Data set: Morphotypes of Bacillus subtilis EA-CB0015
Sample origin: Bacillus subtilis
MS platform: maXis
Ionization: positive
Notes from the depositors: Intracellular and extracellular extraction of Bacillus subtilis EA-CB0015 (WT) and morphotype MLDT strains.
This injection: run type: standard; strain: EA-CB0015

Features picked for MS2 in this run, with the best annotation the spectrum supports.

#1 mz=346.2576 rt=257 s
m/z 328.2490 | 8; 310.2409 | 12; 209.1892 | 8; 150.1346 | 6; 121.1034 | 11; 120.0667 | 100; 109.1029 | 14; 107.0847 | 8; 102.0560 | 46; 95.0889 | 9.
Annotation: Ion C18H36NO5+, likely [M+H]+ of C18H35NO5; structure open. Class: Carboxylic acids and derivatives.
Peak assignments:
102.0560: C4H8NO2+
107.0847: C8H11+
109.1029: C8H13+
120.0667: C4H10NO3+
209.1892: C14H25O+ loss of C4H11NO4
310.2409: C18H32NO3+ loss of 2 H2O
328.2490: C18H34NO4+ loss of H2O

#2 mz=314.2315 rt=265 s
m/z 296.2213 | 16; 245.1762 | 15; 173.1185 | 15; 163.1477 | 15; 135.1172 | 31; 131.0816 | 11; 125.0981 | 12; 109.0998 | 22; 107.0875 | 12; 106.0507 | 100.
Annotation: Composition C17H32NO4+; not identified further.
Peak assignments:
106.0507: C3H8NO3+
135.1172: C10H15+ loss of C7H17NO4
163.1477: C12H19+ loss of C5H13NO4
173.1185: C9H17O3+ loss of C8H15NO
245.1762: C13H25O4+ loss of C4H7N
296.2213: C17H30NO3+ loss of H2O

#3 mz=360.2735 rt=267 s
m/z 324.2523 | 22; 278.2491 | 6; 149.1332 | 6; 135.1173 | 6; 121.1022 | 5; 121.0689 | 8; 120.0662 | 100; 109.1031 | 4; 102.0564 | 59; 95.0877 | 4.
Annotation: Ion C19H38NO5+, likely [M+H]+ of C19H37NO5; structure open. Class: Carboxylic acids and derivatives.
Peak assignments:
102.0564: C4H8NO2+
120.0662: C4H10NO3+
121.1022: C9H13+
135.1173: C10H15+
149.1332: C11H17+
278.2491: C18H32NO+ loss of CH6O4
324.2523: C19H34NO3+ loss of 2 H2O
Structure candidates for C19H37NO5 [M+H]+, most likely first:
CC(O)C(NC(=O)CCCCCCCCCCCCCCO)C(=O)O (in silico) (9%)
CCCCCCCCCCCCC(O)CC(=O)NC(C(=O)O)C(C)O (in silico) (5%)
4-hydroxy-2-(3-hydroxypentadecanoylamino)butanoic acid, CCCCCCCCCCCCC(O)CC(=O)NC(CCO)C(=O)O (in silico) (3%)
none of these (83%)

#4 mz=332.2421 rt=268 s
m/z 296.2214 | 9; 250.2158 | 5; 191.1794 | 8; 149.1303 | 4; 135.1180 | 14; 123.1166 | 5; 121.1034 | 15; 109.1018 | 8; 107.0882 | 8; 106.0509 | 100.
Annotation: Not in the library, but it fragments like FA 14:1 amide of serine offset by +18.0106 = +H2O. That gives C17H34NO5+. Suggests water added: a hydrated form, or a less dehydrated ion of the same compound. The formula is firmer than the structure.
Peak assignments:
106.0509: C3H8NO3+
109.1018: C8H13+
123.1166: C9H15+
135.1180: C10H15+ loss of C7H19NO5
191.1794: C14H23+ loss of C3H11NO5
250.2158: C16H28NO+ loss of CH6O4
296.2214: C17H30NO3+ loss of 2 H2O

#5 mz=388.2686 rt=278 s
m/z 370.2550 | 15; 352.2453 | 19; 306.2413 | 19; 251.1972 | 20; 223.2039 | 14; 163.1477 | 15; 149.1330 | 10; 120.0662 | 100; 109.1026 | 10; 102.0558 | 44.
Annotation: Tentative composition C20H38NO6+.
Peak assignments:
102.0558: C4H8NO2+
109.1026: C8H13+
120.0662: C4H10NO3+
149.1330: C11H17+
163.1477: C12H19+
Structure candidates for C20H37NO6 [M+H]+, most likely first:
CC(O)C(NC(=O)CCCCCCCCCCCCCCC(=O)O)C(=O)O (in silico) (16%)
none of these (84%)
